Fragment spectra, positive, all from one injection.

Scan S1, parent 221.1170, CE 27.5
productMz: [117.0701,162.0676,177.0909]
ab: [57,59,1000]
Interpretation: The ion is C13H17O3+. (p = 1.00).

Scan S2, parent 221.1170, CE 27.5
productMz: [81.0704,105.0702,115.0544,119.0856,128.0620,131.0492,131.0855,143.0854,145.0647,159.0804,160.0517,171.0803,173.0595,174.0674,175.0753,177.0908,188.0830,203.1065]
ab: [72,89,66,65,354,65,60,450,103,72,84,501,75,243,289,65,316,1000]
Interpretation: The ion is C13H17O3+. (p = 0.99).

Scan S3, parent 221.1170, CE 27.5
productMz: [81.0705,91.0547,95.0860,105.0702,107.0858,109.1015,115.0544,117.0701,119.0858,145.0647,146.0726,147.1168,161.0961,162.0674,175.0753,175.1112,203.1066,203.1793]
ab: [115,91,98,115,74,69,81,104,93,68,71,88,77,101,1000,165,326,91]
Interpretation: The ion is C13H17O3+. (p = 1.00).

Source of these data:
Study organism: Cinnamomum camphora
Instrument: Q Exactive
Title: Reference metabolome of Cinnamomum camphora, several tissues, redundant spectra removed
